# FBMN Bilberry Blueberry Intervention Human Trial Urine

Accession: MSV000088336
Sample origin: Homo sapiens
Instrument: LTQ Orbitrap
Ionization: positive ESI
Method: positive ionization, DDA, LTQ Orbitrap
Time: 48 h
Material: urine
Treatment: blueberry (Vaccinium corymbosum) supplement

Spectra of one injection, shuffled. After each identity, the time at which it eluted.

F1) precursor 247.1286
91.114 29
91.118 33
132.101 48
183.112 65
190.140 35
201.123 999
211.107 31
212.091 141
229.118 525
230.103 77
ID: Ion C10H19N2O5+, likely [M+H]+ of C10H18N2O5; structure open. RT = 3.5 min.
Assigned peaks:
  m/z 132.101 C6H14NO2+
  m/z 183.112 C9H15N2O2+ loss of CH2O2 + H2O
  m/z 201.123 C9H17N2O3+ loss of CH2O2
  m/z 212.091 C10H14NO4+ loss of H2O + NH3
  m/z 229.118 C10H17N2O4+ loss of H2O

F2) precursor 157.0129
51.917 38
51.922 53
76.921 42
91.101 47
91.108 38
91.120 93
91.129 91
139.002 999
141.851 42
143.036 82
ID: Ion C6H5O5+, likely [M+H]+ of C6H4O5; structure open. RT = 2.0 min.
Chance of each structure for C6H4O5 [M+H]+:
  2,5-Furandicarboxylic acid, O=C(O)c1ccc(C(=O)O)o1 20%
  4-hydroxy-6-oxopyran-3-carboxylic acid, O=C(O)c1coc(=O)cc1O 8%
  furan-3,4-dicarboxylic acid, O=C(O)c1cocc1C(=O)O 7%
  furan-2,3-dicarboxylic acid, O=C(O)c1ccoc1C(=O)O 4%
  other 61%

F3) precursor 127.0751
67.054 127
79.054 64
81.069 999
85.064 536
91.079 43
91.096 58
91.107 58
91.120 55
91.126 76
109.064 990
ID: Ion C7H11O2+, likely [M+H]+ of C7H10O2; structure open. RT = 4.2 min.
Chance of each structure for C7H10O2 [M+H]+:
  CC1CC(C)C(=O)C1=O 30%
  1-Cyclohexene-1-carboxylic acid, O=C(O)C1=CCCCC1 11%
  3,4-Dimethyl-1,2-cyclopentanedione, CC1CC(=O)C(=O)C1C 5%
  3-Methyl-1,2-cyclohexanedione, CC1CCCC(=O)C1=O 5%
  3,3-dimethylcyclopentane-1,2-dione, CC1(C)CCC(=O)C1=O 3%
  other 46%
Assigned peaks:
  m/z 67.054 C5H7+ loss of C2H4O2
  m/z 79.054 C6H7+ loss of CH4O2
  m/z 81.069 C6H9+ loss of CH2O2
  m/z 85.064 C5H9O+ loss of C2H2O
  m/z 109.064 C7H9O+ loss of H2O

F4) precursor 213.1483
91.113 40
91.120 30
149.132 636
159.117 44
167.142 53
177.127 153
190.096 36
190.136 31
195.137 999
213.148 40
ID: Ion C12H21O3+, likely [M+H]+ of C12H20O3; structure open. RT = 6.4 min.
Assigned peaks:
  m/z 149.132 C11H17+ loss of CH2O2 + H2O
  m/z 159.117 C12H15+ loss of 3 H2O
  m/z 167.142 C11H19O+ loss of CH2O2
  m/z 177.127 C12H17O+ loss of 2 H2O
  m/z 195.137 C12H19O2+ loss of H2O
  m/z 213.148 C12H21O3+ (precursor)

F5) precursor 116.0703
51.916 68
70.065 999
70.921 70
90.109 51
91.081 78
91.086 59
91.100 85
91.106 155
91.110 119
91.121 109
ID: Ion C5H10NO2+, likely [M+H]+ of C5H9NO2; structure open. Likely class: Carboxylic acids and derivatives. RT = 5.1 min.
Chance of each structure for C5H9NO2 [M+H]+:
  Proline, O=C(O)C1CCCN1 43%
  Allylglycine, C=CCC(N)C(=O)O 4%
  other 53%
Assigned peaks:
  m/z 70.065 C4H8N+ loss of CH2O2

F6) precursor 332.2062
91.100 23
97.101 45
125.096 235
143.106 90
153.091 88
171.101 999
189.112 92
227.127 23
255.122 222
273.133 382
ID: Ion formula C16H30NO6+; adduct and structure open. RT = 5.3 min.
Assigned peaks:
  m/z 97.101 C7H13+
  m/z 125.096 C8H13O+
  m/z 143.106 C8H15O2+
  m/z 153.091 C9H13O2+
  m/z 171.101 C9H15O3+
  m/z 189.112 C9H17O4+
  m/z 255.122 C13H19O5+ loss of C3H11NO
  m/z 273.133 C13H21O6+ loss of C3H9N

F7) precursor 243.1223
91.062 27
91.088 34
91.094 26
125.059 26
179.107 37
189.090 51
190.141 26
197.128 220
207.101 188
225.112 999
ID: Ion formula C12H19O5+; adduct and structure open. Another ion of the same compound would help confirm this. RT = 5.4 min.
Assigned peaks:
  m/z 189.090 C12H13O2+ loss of 3 H2O
  m/z 207.101 C12H15O3+ loss of 2 H2O
  m/z 225.112 C12H17O4+ loss of H2O

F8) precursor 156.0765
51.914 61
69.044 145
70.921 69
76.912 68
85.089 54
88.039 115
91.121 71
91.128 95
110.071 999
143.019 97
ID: Ion C6H10N3O2+, likely [M+H]+ of C6H9N3O2; structure open. RT = 1.2 min.
Chance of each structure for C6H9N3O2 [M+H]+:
  3-(1-Pyrazolyl)-alanine, NC(Cn1cccn1)C(=O)O 29%
  histidine, NC(Cc1c[nH]cn1)C(=O)O 3%
  other 68%
Assigned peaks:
  m/z 69.044 C3H5N2+ loss of C3H5NO2
  m/z 88.039 C3H6NO2+ loss of C3H4N2
  m/z 110.071 C5H8N3+ loss of CH2O2

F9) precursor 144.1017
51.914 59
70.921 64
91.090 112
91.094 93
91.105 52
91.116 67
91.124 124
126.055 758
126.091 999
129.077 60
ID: Ion formula C7H14NO2+; adduct and structure open. RT = 2.5 min.
Assigned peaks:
  m/z 126.091 C7H12NO+ loss of H2O

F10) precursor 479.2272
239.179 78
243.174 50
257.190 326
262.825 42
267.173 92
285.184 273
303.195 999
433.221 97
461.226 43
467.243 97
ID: Ion formula C25H35O9+; adduct and structure open. RT = 6.9 min.
Chance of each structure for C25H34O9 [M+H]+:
  4-Hadg, CC12CCC3C(CCC4=C(OC5OC(C(=O)O)C(O)C(O)C5O)C(=O)CCC43C)C1CCC2=O 20%
  other 80%
Assigned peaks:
  m/z 239.179 C18H23+
  m/z 243.174 C17H23O+
  m/z 257.190 C18H25O+
  m/z 267.173 C19H23O+
  m/z 285.184 C19H25O2+
  m/z 303.195 C19H27O3+
  m/z 433.221 C24H33O7+ loss of CH2O2

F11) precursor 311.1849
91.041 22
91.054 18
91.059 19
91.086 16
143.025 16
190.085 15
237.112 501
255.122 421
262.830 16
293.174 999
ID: Ion C17H27O5+, likely [M+H]+ of C17H26O5; structure open. RT = 9.7 min.
Assigned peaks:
  m/z 237.112 C13H17O4+ loss of C4H10O
  m/z 255.122 C13H19O5+ loss of C4H8
  m/z 293.174 C17H25O4+ loss of H2O

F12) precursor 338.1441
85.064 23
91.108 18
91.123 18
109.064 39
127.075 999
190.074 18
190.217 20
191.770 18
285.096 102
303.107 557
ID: Ion C13H24NO9+, likely [M+NH4]+ of C13H20O9; structure open. RT = 4.2 min.
Assigned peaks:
  m/z 127.075 C7H11O2+
  m/z 285.096 C13H17O7+ loss of 2 H2O + NH3
  m/z 303.107 C13H19O8+ loss of H2O + NH3

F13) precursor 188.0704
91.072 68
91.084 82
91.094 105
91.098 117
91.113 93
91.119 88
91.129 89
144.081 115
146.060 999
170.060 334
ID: Ion formula C11H10NO2+; adduct and structure open. RT = 6.1 min.
Assigned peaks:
  m/z 144.081 C10H10N+ loss of CO2
  m/z 146.060 C9H8NO+ loss of C2H2O
  m/z 170.060 C11H8NO+ loss of H2O

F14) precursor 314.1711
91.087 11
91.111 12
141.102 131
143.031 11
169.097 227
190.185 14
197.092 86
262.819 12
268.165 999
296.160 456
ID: Ion C14H24N3O5+, likely [M+H]+ of C14H23N3O5; structure open. RT = 5.0 min.
Chance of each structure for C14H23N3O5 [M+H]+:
  CCC1(CC)NC(=O)N(CC(=O)NC(C(=O)O)C(C)C)C1=O 13%
  other 87%
Assigned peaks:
  m/z 141.102 C7H13N2O+
  m/z 169.097 C8H13N2O2+
  m/z 197.092 C9H13N2O3+
  m/z 268.165 C13H22N3O3+ loss of CH2O2
  m/z 296.160 C14H22N3O4+ loss of H2O

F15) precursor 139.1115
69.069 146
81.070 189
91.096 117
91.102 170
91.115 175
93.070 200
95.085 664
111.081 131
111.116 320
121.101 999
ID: Ion C9H15O+, likely [M+H]+ of C9H14O; structure open. RT = 7.1 min.
Chance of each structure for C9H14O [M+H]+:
  Trans,cis-2,6-Nonadienal, CCC=CCCC=CC=O 16%
  Isophorone, CC1=CC(=O)CC(C)(C)C1 4%
  other 80%
Assigned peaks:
  m/z 69.069 C5H9+ loss of C4H6O
  m/z 81.070 C6H9+ loss of C3H6O
  m/z 93.070 C7H9+ loss of C2H6O
  m/z 95.085 C7H11+ loss of C2H4O
  m/z 111.081 C7H11O+ loss of C2H4
  m/z 111.116 C8H15+ loss of CO
  m/z 121.101 C9H13+ loss of H2O

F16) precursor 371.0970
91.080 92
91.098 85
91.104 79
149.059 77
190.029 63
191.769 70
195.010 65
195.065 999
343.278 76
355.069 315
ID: Ion formula C16H19O10+; adduct and structure open. RT = 5.4 min.
Assigned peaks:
  m/z 149.059 C9H9O2+
  m/z 195.065 C10H11O4+

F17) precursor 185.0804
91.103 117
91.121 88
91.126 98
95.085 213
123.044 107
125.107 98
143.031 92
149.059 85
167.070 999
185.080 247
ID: Ion C9H13O4+, likely [M+H]+ of C9H12O4; structure open. RT = 3.6 min.
Assigned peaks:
  m/z 95.085 C7H11+ loss of C2H2O4
  m/z 123.044 C7H7O2+ loss of C2H6O2
  m/z 149.059 C9H9O2+ loss of 2 H2O
  m/z 167.070 C9H11O3+ loss of H2O
  m/z 185.080 C9H13O4+ (precursor)

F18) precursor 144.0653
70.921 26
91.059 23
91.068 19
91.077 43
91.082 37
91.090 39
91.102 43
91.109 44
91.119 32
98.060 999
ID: Ion C6H10NO3+, likely [M+H]+ of C6H9NO3; structure open. RT = 1.7 min.
Assigned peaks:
  m/z 98.060 C5H8NO+ loss of CH2O2

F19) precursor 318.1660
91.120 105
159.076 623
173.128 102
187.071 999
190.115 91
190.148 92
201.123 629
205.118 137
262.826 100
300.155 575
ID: Ion C13H24N3O6+, likely [M+H]+ of C13H23N3O6; structure open. RT = 4.0 min.
Assigned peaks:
  m/z 159.076 C6H11N2O3+
  m/z 173.128 C8H17N2O2+
  m/z 187.071 C7H11N2O4+
  m/z 201.123 C9H17N2O3+
  m/z 205.118 C8H17N2O4+
  m/z 300.155 C13H22N3O5+ loss of H2O

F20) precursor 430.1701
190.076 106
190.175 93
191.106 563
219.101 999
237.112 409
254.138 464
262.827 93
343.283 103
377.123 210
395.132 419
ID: Ion formula C19H28NO10+; adduct and structure open. RT = 6.5 min.
Assigned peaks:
  m/z 191.106 C12H15O2+
  m/z 219.101 C13H15O3+
  m/z 237.112 C13H17O4+
  m/z 254.138 C13H20NO4+
  m/z 377.123 C19H21O8+ loss of 2 H2O + NH3
  m/z 395.132 C19H23O9+ loss of H2O + NH3

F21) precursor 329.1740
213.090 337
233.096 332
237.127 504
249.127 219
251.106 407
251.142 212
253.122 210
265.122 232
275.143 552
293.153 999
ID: Ion formula C20H25O4+; adduct and structure open. RT = 7.0 min.
Assigned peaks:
  m/z 213.090 C14H13O2+
  m/z 233.096 C17H13O+ loss of C3H12O3
  m/z 237.127 C17H17O+ loss of C3H8O3
  m/z 249.127 C18H17O+ loss of C2H8O3
  m/z 251.106 C17H15O2+ loss of C3H10O2
  m/z 251.142 C18H19O+ loss of C2H6O3
  m/z 253.122 C17H17O2+ loss of C3H8O2
  m/z 265.122 C18H17O2+ loss of C2H8O2
  m/z 275.143 C20H19O+ loss of 3 H2O
  m/z 293.153 C20H21O2+ loss of 2 H2O

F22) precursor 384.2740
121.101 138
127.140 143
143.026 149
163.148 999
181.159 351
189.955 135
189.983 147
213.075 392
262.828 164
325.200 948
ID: Ion formula C21H38NO5+; adduct and structure open. RT = 8.9 min.
Assigned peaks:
  m/z 121.101 C9H13+
  m/z 163.148 C12H19+
  m/z 181.159 C12H21O+
  m/z 213.075 C10H13O5+
  m/z 325.200 C18H29O5+ loss of C3H9N

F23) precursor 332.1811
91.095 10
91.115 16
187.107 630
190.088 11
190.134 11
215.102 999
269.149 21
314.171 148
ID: Ion C14H26N3O6+, likely [M+H]+ of C14H25N3O6; structure open. RT = 4.1 min.
Assigned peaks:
  m/z 187.107 C8H15N2O3+
  m/z 215.102 C9H15N2O4+
  m/z 314.171 C14H24N3O5+ loss of H2O
